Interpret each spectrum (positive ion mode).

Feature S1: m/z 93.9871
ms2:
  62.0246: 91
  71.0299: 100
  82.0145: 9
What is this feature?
No annotation. tR 1.2 min.

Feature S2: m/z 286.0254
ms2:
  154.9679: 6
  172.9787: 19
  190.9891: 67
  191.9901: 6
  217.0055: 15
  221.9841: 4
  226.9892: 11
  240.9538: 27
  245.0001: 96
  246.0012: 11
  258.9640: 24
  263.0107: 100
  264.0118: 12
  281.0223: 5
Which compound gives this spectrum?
No confident match or formula. tR 1.1 min.

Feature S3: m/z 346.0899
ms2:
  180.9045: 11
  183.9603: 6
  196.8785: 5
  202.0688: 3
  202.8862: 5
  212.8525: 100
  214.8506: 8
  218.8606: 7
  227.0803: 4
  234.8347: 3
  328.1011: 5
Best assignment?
No annotation. tR 1.4 min.

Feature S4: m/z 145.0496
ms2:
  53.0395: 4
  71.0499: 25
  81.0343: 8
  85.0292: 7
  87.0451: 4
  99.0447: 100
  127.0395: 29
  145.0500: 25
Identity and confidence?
Composition C6H9O4+; not identified further. Estimated probability 1.00. tR 2.3 min.

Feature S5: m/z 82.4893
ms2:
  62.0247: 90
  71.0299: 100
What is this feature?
No confident match or formula. tR 1.2 min.

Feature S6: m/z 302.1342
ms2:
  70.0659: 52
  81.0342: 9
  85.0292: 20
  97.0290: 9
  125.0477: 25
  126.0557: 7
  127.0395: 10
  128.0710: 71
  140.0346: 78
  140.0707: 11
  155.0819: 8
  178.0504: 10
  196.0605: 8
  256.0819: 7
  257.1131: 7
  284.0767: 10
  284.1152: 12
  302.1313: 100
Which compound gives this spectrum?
Unknown. tR 2.4 min.

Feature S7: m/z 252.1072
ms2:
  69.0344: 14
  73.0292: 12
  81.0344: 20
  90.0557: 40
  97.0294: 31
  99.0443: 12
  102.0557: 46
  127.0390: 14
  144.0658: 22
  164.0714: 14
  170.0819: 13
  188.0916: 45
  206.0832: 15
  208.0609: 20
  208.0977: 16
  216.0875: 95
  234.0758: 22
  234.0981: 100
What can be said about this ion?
Ion C9H18NO7+, likely [M+H]+ of C9H17NO7; structure open. Estimated probability 0.98. tR 2.2 min.
Structure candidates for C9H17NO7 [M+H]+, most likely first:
- N-(1-deoxy-fructopyranos-1-yl)-alanine betaine, CC(NCC1(O)OCC(O)C(O)C1O)C(=O)O: 0.08
- N-(1-Deoxy-1-fructosyl)alanine, CC(NCC1(O)OC(CO)C(O)C1O)C(=O)O: 0.04
- other: 0.88

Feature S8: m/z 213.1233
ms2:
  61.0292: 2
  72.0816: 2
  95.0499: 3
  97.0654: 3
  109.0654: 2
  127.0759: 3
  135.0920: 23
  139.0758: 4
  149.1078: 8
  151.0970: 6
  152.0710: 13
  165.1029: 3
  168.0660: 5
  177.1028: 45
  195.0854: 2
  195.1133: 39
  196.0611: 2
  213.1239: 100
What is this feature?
Composition C10H17N2O3+; not identified further. Estimated probability 0.99. tR 2.1 min.

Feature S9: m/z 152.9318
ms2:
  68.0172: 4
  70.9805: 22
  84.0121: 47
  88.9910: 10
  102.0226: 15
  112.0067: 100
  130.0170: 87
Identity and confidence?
Not annotated. tR 1.3 min.

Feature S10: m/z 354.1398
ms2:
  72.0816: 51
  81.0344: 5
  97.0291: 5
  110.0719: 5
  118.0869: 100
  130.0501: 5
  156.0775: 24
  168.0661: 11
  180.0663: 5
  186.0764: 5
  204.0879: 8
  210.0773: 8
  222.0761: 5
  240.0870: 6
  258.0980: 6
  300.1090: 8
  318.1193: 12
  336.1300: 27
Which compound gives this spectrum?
Ion C13H24NO10+, likely [M+H]+ of C13H23NO10; structure open. Estimated probability 0.90. tR 1.8 min.

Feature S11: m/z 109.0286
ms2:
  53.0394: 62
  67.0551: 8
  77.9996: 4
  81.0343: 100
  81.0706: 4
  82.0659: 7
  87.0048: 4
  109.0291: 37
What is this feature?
Composition C6H5O2+; not identified further. Estimated probability 1.00. tR 0.9 min.
Structure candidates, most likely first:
- 1,4-benzoquinone, O=C1C=CC(=O)C=C1 as [M+H]+: 0.27
- 5-Hydroxymethyl-2-furancarboxaldehyde, O=Cc1ccc(CO)o1 as [M+H-H2O]+: 0.10
- 1,2-Benzoquinone, O=C1C=CC=CC1=O as [M+H]+: 0.06
- other: 0.57

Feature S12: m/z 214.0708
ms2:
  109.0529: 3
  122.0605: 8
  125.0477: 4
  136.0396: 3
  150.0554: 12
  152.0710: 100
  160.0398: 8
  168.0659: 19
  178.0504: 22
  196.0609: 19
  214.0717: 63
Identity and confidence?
Composition C9H12NO5+; not identified further. Estimated probability 1.00. tR 2.4 min.

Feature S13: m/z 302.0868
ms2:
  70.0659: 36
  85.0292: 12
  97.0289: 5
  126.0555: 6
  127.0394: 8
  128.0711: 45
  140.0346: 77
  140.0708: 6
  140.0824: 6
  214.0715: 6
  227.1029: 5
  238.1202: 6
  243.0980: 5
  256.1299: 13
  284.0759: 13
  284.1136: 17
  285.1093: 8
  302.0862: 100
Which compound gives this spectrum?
No annotation. tR 1.7 min.

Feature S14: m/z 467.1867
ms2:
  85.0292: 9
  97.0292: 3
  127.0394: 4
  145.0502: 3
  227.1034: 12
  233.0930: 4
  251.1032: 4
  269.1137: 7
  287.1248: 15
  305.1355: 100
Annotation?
Composition C18H31N2O12+; not identified further. Estimated probability 1.00. tR 2.4 min.

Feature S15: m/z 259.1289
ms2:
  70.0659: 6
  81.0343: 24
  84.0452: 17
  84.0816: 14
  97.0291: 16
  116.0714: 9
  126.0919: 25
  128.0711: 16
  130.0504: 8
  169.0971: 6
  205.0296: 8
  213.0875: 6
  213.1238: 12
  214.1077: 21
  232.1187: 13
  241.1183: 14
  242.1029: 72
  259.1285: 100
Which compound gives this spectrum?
Composition C11H19N2O5+; not identified further. Estimated probability 1.00. tR 2.3 min.

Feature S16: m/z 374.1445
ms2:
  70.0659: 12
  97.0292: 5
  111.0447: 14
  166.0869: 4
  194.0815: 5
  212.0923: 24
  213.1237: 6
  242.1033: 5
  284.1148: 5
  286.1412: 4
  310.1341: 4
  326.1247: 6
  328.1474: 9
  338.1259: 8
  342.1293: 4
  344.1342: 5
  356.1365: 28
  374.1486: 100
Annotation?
Not annotated. tR 1.7 min.

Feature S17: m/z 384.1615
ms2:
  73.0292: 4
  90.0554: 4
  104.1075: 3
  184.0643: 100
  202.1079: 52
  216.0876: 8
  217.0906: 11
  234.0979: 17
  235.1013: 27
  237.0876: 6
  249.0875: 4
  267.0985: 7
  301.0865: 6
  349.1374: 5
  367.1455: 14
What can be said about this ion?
Unassigned. tR 1.6 min.

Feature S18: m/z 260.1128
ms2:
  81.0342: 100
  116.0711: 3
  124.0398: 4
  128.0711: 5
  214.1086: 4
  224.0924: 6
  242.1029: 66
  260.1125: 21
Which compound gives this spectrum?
Composition C11H18NO6+; not identified further. Likely class: Organooxygen compounds. Estimated probability 1.00. tR 2.4 min.

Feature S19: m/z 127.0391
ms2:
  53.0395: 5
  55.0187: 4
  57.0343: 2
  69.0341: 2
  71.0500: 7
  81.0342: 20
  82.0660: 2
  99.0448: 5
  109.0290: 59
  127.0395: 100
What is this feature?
Composition C6H7O3+; not identified further. May be an in-source fragment. Estimated probability 1.00. tR 2.3 min.

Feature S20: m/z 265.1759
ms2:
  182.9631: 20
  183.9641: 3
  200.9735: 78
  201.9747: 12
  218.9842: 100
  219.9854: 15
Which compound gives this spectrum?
Not annotated. tR 1.2 min.

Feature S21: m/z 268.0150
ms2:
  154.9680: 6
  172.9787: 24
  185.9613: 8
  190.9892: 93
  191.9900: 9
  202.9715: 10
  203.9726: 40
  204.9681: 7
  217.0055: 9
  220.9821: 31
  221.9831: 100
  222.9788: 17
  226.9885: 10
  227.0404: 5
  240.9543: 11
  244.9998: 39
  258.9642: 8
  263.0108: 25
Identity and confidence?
No annotation. tR 1.1 min.

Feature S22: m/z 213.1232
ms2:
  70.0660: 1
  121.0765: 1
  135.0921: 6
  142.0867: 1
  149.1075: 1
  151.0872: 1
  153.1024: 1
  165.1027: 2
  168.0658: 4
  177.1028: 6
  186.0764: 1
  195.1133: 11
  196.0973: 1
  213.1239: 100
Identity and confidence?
Composition C10H17N2O3+; not identified further. Estimated probability 1.00. tR 1.7 min.

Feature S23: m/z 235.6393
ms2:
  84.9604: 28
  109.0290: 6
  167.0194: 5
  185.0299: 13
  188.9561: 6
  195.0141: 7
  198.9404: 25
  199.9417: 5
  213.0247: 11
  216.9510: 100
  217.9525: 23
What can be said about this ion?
Not annotated. tR 1.2 min.

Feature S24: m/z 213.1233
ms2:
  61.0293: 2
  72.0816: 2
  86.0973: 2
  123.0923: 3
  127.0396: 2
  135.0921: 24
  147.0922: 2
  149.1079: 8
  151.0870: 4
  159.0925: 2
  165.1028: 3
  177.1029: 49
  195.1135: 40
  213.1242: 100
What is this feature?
Ion C10H17N2O3+, likely [M+H]+ of C10H16N2O3; structure open. Estimated probability 0.98. tR 0.8 min.
Structure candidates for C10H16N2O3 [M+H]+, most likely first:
- Cc1cnc(C)c(CC(O)C(O)CO)n1 (in silico): 0.08
- 4-(5,6-dimethylpyrazin-2-yl)butane-1,2,3-triol, Cc1ncc(CC(O)C(O)CO)nc1C: 0.07
- Cc1cnc(CC(O)C(O)CO)c(C)n1 (in silico): 0.04
- other: 0.81

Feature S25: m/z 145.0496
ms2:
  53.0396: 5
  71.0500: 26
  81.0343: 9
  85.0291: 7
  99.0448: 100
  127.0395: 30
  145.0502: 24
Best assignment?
Composition C6H9O4+; not identified further. Estimated probability 1.00. tR 1.9 min.

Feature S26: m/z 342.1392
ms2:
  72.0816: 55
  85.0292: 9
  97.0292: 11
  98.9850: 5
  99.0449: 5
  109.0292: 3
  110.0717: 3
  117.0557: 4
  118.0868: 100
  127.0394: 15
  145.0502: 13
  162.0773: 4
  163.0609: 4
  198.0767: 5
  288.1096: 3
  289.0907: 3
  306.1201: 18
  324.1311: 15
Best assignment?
Composition C12H24NO10+; not identified further. Likely class: Carboxylic acids and derivatives. Estimated probability 0.96. tR 2.1 min.

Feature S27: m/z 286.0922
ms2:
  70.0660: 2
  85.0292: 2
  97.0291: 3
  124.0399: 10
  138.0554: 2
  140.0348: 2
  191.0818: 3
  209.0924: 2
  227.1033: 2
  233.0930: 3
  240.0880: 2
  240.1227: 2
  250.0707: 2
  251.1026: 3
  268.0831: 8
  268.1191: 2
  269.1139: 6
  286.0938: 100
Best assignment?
Composition C12H16NO7+; not identified further. Estimated probability 0.98. tR 2.3 min.

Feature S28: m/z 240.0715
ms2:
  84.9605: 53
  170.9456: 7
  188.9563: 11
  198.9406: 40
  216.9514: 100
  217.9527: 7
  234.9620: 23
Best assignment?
Unassigned. tR 1.3 min.

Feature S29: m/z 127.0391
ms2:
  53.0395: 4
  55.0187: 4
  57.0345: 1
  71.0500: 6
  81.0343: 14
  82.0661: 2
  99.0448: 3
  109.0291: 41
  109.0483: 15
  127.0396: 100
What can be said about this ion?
Composition C6H7O3+; not identified further. May be an in-source fragment. Estimated probability 1.00. tR 1.9 min.

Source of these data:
Source given for the study: cereal vinegar sediment (food)
Acquired on: Q Exactive HF-X
Material: cereal vinegar sediment
Method: positive mode, HSS T3, Q Exactive HF-X
Extract: 80% methanol
Title: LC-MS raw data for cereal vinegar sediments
